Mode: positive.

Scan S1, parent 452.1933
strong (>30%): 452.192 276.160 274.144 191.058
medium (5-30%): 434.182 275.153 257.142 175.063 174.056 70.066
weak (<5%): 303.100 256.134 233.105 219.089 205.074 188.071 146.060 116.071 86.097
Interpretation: C22H30NO9+; most likely C22H29NO9 as [M+H]+. No structure assigned. Estimated probability 0.82. Retention 12.2 min.
Peak formulas, by exact mass: m/z 70.066 C4H8N+; m/z 174.056 C10H8NO2+; m/z 175.063 C10H9NO2+•; m/z 191.058 C10H9NO3+•; m/z 257.142 C16H19NO2+•; m/z 274.144 C16H20NO3+; m/z 276.160 C16H22NO3+; m/z 434.182 C22H28NO8+ loss of H2O; m/z 452.192 precursor

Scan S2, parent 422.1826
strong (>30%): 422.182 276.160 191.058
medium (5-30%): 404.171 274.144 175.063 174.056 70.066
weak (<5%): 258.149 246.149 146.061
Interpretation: Best formula C21H27NO8 as [M+H]+; not identified further. Retention 12.2 min.
Peak formulas, by exact mass: m/z 70.066 C4H8N+; m/z 174.056 C10H8NO2+; m/z 191.058 C10H9NO3+•; m/z 274.144 C16H20NO3+; m/z 276.160 C16H22NO3+; m/z 404.171 C21H26NO7+ loss of H2O; m/z 422.182 precursor

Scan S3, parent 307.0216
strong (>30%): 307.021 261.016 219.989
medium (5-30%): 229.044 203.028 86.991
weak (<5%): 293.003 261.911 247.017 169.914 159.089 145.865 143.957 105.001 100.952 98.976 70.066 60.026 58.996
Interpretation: Composition C13H11N2O3S2+; not identified further. Class: Carboxylic acids and derivatives. Estimated probability 1.00. Retention 12.2 min.
Peak formulas, by exact mass: m/z 58.996 C2H3S+; m/z 86.991 C3H3OS+; m/z 203.028 C10H7N2OS+; m/z 219.989 C10H6NOS2+ loss of C3H5NO2; m/z 229.044 C12H9N2OS+ loss of CH2O2S; m/z 261.016 C12H9N2OS2+ loss of CH2O2; m/z 307.021 precursor

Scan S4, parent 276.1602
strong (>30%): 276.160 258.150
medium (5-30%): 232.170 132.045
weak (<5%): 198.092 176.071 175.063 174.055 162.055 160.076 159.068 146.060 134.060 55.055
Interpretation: Composition C16H22NO3+; not identified further. Estimated probability 0.98. Retention 12.3 min.
Peak formulas, by exact mass: m/z 132.045 C8H6NO+; m/z 146.060 C9H8NO+; m/z 162.055 C9H8NO2+; m/z 232.170 C15H22NO+ loss of CO2; m/z 258.150 C16H20NO2+ loss of H2O; m/z 276.160 precursor

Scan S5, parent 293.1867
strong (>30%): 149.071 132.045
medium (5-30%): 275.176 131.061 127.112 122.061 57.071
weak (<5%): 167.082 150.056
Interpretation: Composition C16H25N2O3+; not identified further. Estimated probability 0.95. Retention 12.3 min.
Peak formulas, by exact mass: m/z 57.071 C4H9+; m/z 122.061 C7H8NO+; m/z 127.112 C8H15O+; m/z 131.061 C8H7N2+; m/z 132.045 C8H6NO+; m/z 149.071 C8H9N2O+; m/z 275.176 C16H23N2O2+ loss of H2O

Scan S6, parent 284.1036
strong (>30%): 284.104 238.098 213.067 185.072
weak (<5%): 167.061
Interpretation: C15H14N3O3+; most likely C15H13N3O3 as [M+H]+. No structure assigned. Estimated probability 1.00. Retention 12.4 min.
Chance of each structure for C15H13N3O3 [M+H]+: 2-(9H-pyrido[3,4-b]indole-3-carbonylamino)propanoic acid, CC(NC(=O)c1cc2c(cn1)[nH]c1ccccc12)C(=O)O, p=29%; CC(NC(=O)c1nccc2c1[nH]c1ccccc12)C(=O)O (in silico), p=15%; none of these, p=56%
Peak formulas, by exact mass: m/z 185.072 C11H9N2O+ loss of C4H5NO2; m/z 213.067 C12H9N2O2+ loss of C3H5NO; m/z 238.098 C14H12N3O+ loss of CH2O2; m/z 284.104 precursor

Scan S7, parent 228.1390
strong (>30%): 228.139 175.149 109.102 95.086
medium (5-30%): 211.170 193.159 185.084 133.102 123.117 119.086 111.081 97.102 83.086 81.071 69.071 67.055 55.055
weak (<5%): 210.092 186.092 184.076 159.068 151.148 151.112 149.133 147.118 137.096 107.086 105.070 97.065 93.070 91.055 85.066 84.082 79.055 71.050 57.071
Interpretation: Composition C15H18NO+; not identified further. Estimated probability 0.97. Retention 12.5 min.
Peak formulas, by exact mass: m/z 55.055 C4H7+; m/z 67.055 C5H7+; m/z 69.071 C5H9+; m/z 71.050 C4H7O+; m/z 81.071 C6H9+; m/z 83.086 C6H11+; m/z 85.066 C5H9O+; m/z 91.055 C7H7+; m/z 93.070 C7H9+; m/z 95.086 C7H11+; m/z 97.065 C6H9O+; m/z 97.102 C7H13+; m/z 105.070 C8H9+; m/z 107.086 C8H11+; m/z 109.102 C8H13+; m/z 111.081 C7H11O+; m/z 119.086 C9H11+; m/z 123.117 C9H15+; m/z 133.102 C10H13+ loss of C5H5NO; m/z 137.096 C9H13O+ loss of C6H5N; m/z 147.118 C11H15+ loss of C4H3NO; m/z 185.084 C12H11NO+•; m/z 186.092 C12H12NO+ loss of C3H6; m/z 228.139 precursor

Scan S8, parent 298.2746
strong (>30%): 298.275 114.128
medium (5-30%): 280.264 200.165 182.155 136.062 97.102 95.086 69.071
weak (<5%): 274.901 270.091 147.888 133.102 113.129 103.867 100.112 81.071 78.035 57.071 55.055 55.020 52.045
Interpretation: Composition C18H36NO2+; not identified further. Estimated probability 1.00. Retention 12.5 min.
Peak formulas, by exact mass: m/z 55.055 C4H7+; m/z 57.071 C4H9+; m/z 69.071 C5H9+; m/z 81.071 C6H9+; m/z 95.086 C7H11+; m/z 97.102 C7H13+; m/z 100.112 C6H14N+; m/z 114.128 C7H16N+; m/z 133.102 C10H13+; m/z 182.155 C11H20NO+; m/z 200.165 C11H22NO2+ loss of C7H14; m/z 280.264 C18H34NO+ loss of H2O; m/z 298.275 precursor

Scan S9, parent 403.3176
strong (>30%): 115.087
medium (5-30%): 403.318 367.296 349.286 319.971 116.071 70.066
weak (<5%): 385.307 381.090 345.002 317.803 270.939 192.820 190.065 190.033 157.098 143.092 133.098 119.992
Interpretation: C21H43N2O5+; most likely C21H42N2O5 as [M+H]+. No structure assigned. Class: Carboxylic acids and derivatives. Estimated probability 0.95. Retention 12.5 min.
Chance of each structure for C21H42N2O5 [M+H]+: CCCCCCCCCCCCCC(O)C(O)C(=O)NC(CCCN)C(=O)O (in silico), p=13%; NCCCC(NC(=O)CC(O)CCCCCCCCCCCCCO)C(=O)O (in silico), p=7%; none of these, p=80%
Peak formulas, by exact mass: m/z 70.066 C4H8N+; m/z 115.087 C5H11N2O+; m/z 116.071 C5H10NO2+; m/z 349.286 C21H37N2O2+ loss of 3 H2O; m/z 367.296 C21H39N2O3+ loss of 2 H2O; m/z 385.307 C21H41N2O4+ loss of H2O; m/z 403.318 precursor

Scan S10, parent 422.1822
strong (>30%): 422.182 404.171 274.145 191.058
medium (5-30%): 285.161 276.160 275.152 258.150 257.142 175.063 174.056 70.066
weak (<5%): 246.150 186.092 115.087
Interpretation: No annotation. Retention 12.6 min.

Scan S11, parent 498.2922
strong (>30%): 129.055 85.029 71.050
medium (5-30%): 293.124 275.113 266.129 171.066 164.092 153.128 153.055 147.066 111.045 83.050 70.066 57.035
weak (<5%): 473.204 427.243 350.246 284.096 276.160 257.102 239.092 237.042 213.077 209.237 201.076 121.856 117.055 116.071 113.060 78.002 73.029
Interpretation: Composition C22H44NO11+; not identified further. Estimated probability 1.00. Retention 12.7 min.
Peak formulas, by exact mass: m/z 57.035 C3H5O+; m/z 71.050 C4H7O+; m/z 83.050 C5H7O+; m/z 85.029 C4H5O2+; m/z 111.045 C6H7O2+; m/z 113.060 C6H9O2+; m/z 117.055 C5H9O3+; m/z 129.055 C6H9O3+; m/z 147.066 C6H11O4+; m/z 153.055 C8H9O3+; m/z 153.128 C10H17O+; m/z 164.092 C6H14NO4+; m/z 171.066 C8H11O4+; m/z 213.077 C10H13O5+; m/z 239.092 C12H15O5+; m/z 257.102 C12H17O6+; m/z 293.124 C12H21O8+

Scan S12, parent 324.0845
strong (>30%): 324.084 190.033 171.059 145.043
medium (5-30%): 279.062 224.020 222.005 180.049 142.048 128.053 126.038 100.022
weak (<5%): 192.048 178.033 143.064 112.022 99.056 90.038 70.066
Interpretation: Composition C14H18N3O2S2+; not identified further. Class: Carboxylic acids and derivatives. Estimated probability 0.93. Retention 12.7 min.
Peak formulas, by exact mass: m/z 100.022 C4H6NS+; m/z 126.038 C6H8NS+; m/z 128.053 C6H10NS+; m/z 145.043 C5H9N2OS+; m/z 171.059 C7H11N2OS+; m/z 180.049 C9H10NOS+; m/z 190.033 C10H8NOS+; m/z 222.005 C10H8NOS2+; m/z 224.020 C10H10NOS2+; m/z 279.062 C13H15N2OS2+ loss of CH3NO; m/z 324.084 precursor

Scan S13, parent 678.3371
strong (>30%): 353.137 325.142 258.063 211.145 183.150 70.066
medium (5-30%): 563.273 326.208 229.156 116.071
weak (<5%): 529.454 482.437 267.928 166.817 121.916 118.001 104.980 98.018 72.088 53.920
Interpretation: No confident match or formula. Retention 12.7 min.

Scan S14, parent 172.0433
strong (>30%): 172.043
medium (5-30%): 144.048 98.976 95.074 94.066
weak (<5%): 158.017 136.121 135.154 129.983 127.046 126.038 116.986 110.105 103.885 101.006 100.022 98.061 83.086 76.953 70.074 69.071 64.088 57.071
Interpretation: Composition C7H10NO2S+; not identified further. Estimated probability 0.97. Retention 12.7 min.
Peak formulas, by exact mass: m/z 57.071 C4H9+; m/z 69.071 C5H9+; m/z 94.066 C6H8N+ loss of CH2O2S; m/z 98.061 C5H8NO+ loss of C2H2OS; m/z 100.022 C4H6NS+ loss of C3H4O2; m/z 101.006 C4H5OS+ loss of C3H5NO; m/z 126.038 C6H8NS+ loss of CH2O2; m/z 144.048 C6H10NOS+ loss of CO; m/z 172.043 precursor

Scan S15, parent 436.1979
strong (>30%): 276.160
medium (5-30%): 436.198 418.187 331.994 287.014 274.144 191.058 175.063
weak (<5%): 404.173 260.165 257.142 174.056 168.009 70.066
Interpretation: Tentative composition C22H30NO8+. Estimated probability 0.59. Retention 12.7 min.
Peak formulas, by exact mass: m/z 70.066 C4H8N+; m/z 191.058 C10H9NO3+•; m/z 274.144 C16H20NO3+; m/z 276.160 C16H22NO3+; m/z 404.173 C21H26NO7+ loss of CH4O; m/z 418.187 C22H28NO7+ loss of H2O; m/z 436.198 precursor

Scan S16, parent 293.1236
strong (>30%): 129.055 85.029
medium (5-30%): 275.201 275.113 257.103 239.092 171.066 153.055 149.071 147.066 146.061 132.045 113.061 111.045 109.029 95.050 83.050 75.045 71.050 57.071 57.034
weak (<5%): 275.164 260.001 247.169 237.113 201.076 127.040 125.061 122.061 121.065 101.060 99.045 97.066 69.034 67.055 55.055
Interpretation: Composition C12H21O8+; not identified further. Estimated probability 1.00. Retention 12.8 min.
Peak formulas, by exact mass: m/z 57.034 C3H5O+; m/z 57.071 C4H9+; m/z 71.050 C4H7O+; m/z 75.045 C3H7O2+; m/z 83.050 C5H7O+; m/z 85.029 C4H5O2+; m/z 95.050 C6H7O+; m/z 109.029 C6H5O2+; m/z 111.045 C6H7O2+; m/z 113.061 C6H9O2+; m/z 129.055 C6H9O3+; m/z 147.066 C6H11O4+; m/z 153.055 C8H9O3+; m/z 171.066 C8H11O4+; m/z 239.092 C12H15O5+ loss of 3 H2O; m/z 257.103 C12H17O6+ loss of 2 H2O; m/z 275.113 C12H19O7+ loss of H2O

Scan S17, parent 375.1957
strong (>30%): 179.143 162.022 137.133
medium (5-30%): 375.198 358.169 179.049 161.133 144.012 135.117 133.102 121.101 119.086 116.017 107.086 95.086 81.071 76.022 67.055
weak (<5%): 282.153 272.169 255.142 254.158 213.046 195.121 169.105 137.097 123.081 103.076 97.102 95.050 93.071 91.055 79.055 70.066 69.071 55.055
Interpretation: C17H31N2O5S+; most likely C17H30N2O5S as [M+H]+. No structure assigned. Class: Carboxylic acids and derivatives. Estimated probability 0.94. Retention 12.8 min.
Peak formulas, by exact mass: m/z 67.055 C5H7+; m/z 76.022 C2H6NS+; m/z 81.071 C6H9+; m/z 91.055 C7H7+; m/z 95.086 C7H11+; m/z 97.102 C7H13+; m/z 107.086 C8H11+; m/z 116.017 C4H6NOS+; m/z 119.086 C9H11+; m/z 121.101 C9H13+; m/z 133.102 C10H13+; m/z 135.117 C10H15+; m/z 137.133 C10H17+; m/z 144.012 C5H6NO2S+; m/z 161.133 C12H17+; m/z 162.022 C5H8NO3S+; m/z 179.143 C12H19O+; m/z 282.153 C15H24NO2S+ loss of C2H7NO3; m/z 358.169 C17H28NO5S+ loss of NH3; m/z 375.198 precursor

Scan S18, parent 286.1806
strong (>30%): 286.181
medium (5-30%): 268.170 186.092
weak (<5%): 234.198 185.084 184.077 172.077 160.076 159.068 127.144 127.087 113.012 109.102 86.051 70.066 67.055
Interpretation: C18H24NO2+; most likely C18H23NO2 as [M+H]+. No structure assigned. Class: Quinolines and derivatives. Estimated probability 0.94. Retention 12.8 min.
Chance of each structure for C18H23NO2 [M+H]+: CC(=O)CCCCCCCc1cc(=O)c2ccccc2[nH]1, p=17%; CCCCCC(O)CC=Cc1cc(=O)c2ccccc2[nH]1 (in silico), p=4%; none of these, p=79%
Peak formulas, by exact mass: m/z 67.055 C5H7+; m/z 70.066 C4H8N+; m/z 109.102 C8H13+; m/z 160.076 C10H10NO+; m/z 184.077 C12H10NO+; m/z 186.092 C12H12NO+; m/z 268.170 C18H22NO+ loss of H2O; m/z 286.181 precursor

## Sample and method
Organism or sample type: Pseudomonas putida
MS platform: Q Exactive
Preparation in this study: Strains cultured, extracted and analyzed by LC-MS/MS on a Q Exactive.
Strain: NA-1
Dataset: Tiny Earth JGI strains Batch 1
Repository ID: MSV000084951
